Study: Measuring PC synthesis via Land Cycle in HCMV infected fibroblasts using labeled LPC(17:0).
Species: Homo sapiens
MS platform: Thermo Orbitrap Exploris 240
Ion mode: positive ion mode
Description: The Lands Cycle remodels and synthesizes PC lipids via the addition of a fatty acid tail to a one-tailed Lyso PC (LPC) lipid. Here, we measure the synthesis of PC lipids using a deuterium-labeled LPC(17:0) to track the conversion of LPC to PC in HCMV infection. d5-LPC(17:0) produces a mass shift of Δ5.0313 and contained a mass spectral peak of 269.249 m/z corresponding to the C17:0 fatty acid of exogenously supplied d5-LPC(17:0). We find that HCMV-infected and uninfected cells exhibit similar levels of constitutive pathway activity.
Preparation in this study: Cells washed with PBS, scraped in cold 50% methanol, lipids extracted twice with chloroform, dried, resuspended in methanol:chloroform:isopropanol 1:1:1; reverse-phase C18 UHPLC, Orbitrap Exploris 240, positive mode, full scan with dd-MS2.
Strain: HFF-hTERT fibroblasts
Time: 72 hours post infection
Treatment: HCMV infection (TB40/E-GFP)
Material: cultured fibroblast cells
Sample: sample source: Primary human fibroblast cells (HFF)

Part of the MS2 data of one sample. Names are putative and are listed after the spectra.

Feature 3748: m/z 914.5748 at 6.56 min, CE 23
184.0738;0.20 = C5H15NO4P+ / 202.0777;0.59 / 308.0204;0.14 / 313.6758;0.13 / 466.0970;0.14 / 491.0542;0.17 / 544.9772;0.41 / 599.3846;0.14 / 637.5188;1.00 = C42H69O4+ / 653.5102;0.16 = C35H74O8P+
Feature 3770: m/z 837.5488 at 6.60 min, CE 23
184.0735;0.10 / 202.0781;0.09 / 251.1601;0.02 / 313.2726;0.02 / 327.2900;0.06 = C20H39O3+ / 339.2912;0.02 / 544.2016;0.02 / 577.5189;1.00 = C37H69O4+ / 578.5242;0.05 / 628.3351;0.02
Feature 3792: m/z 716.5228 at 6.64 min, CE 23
184.0732;1.00 = C5H15NO4P+ / 185.0770;0.03 / 716.5209;0.14 = C39H75NO8P+ precursor
Feature 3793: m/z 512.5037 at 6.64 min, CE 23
202.0780;0.01 / 256.2633;0.04 = C16H34NO+ / 283.2631;0.03 = C18H35O2+ / 512.5029;1.00 = C32H66NO3+ precursor
Feature 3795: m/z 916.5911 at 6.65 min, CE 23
135.9683;0.10 / 202.0775;0.45 / 203.0954;0.10 / 203.1503;0.10 / 238.1564;0.09 = C10H25NO3P+ / 286.9897;0.14 / 309.0152;0.13 = C13H10O7P+ / 353.3052;0.10 = C22H41O3+ / 615.6676;0.11 / 639.5342;1.00 = C42H71O4+
Feature 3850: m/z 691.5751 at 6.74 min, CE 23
184.0732;1.00 = C5H15NO4P+ / 691.5750;0.04 = C38H80N2O6P+ precursor
Feature 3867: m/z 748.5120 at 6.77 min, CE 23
184.0733;1.00 = C5H15NO4P+ / 185.0770;0.09 / 563.5031;0.40 = C36H67O4+
Feature 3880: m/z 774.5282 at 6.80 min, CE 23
184.0733;0.70 / 185.0772;0.04 / 207.9982;0.03 / 447.2467;0.05 / 448.2524;0.06 / 589.5184;1.00 = C38H69O4+ / 590.5223;0.06 / 715.4650;0.02 / 756.5701;0.03
Feature 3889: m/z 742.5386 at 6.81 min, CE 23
184.0732;1.00 = C5H15NO4P+ / 683.4551;0.03 / 742.5364;0.23 = C41H77NO8P+ precursor
Feature 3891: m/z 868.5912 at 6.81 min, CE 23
152.1476;0.20 / 184.0735;0.56 = C5H15NO4P+ / 193.0511;0.23 / 386.7823;0.20 / 449.5443;0.20 / 582.5499;0.26 / 583.5553;0.81 / 592.5357;1.00 / 606.4796;0.21 / 609.5695;0.56
Feature 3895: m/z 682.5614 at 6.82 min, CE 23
250.2529;0.04 = C17H32N+ / 252.2687;0.05 = C17H34N+ / 264.2685;1.00 = C18H34N+ / 282.2792;0.05 = C18H36NO+ / 444.3320;0.03 / 490.4984;0.06 = C33H64NO+ / 502.4980;0.33 = C34H64NO+ / 504.5137;0.11 = C34H66NO+ / 520.5085;0.18 = C34H66NO2+ / 682.5613;0.82 = C40H76NO7+ precursor
Feature 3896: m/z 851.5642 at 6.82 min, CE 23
102.1278;0.03 / 184.0736;0.05 / 207.9987;0.04 / 265.2534;0.03 / 327.2903;0.04 / 339.2895;0.03 / 591.5341;1.00 = C38H71O4+ / 592.5379;0.08 / 725.5584;0.04

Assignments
3748 (914.5748): Best ion formula, uncertain: C48H85NO13P+. Another ion of the same compound would help confirm this.
3770 (837.5488): Ion C43H82O13P+, likely [M+H]+ of C43H81O13P; structure open.
3792 (716.5228): Ion C39H75NO8P+, likely [M+H]+ of C39H74NO8P; structure open. Confidence 0.97.
3793 (512.5037): The ion is C32H66NO3+. Confidence 0.99.
3795 (916.5911): Fragments are those of a phosphatidylinositol. Mass fits PI 39:5, C48H83O13P, as [M+NH4]+. Sum composition; the individual chains are not resolved.
3850 (691.5751): Ion C38H80N2O6P+, likely [M+H]+ of C38H79N2O6P; structure open.
3867 (748.5120): Ion C39H75NO10P+, likely [M+H]+ of C39H74NO10P; structure open. Class: Glycerophospholipids. Confidence 0.99.
3880 (774.5282): Lipid: PS 35:2 (C41H76NO10P, [M+H]+). Sum composition; the individual chains are not resolved.
3889 (742.5386): Ion C41H77NO8P+, likely [M+H]+ of C41H76NO8P; structure open. Class: Glycerophospholipids. Confidence 0.99.
3891 (868.5912): The ion is C44H87NO13P+. Class: Glycerophospholipids. Another ion of the same compound would help confirm this.
3895 (682.5614): The ion is C40H76NO7+.
3896 (851.5642): Ion C44H84O13P+, likely [M+H]+ of C44H83O13P; structure open. Confidence 0.96.
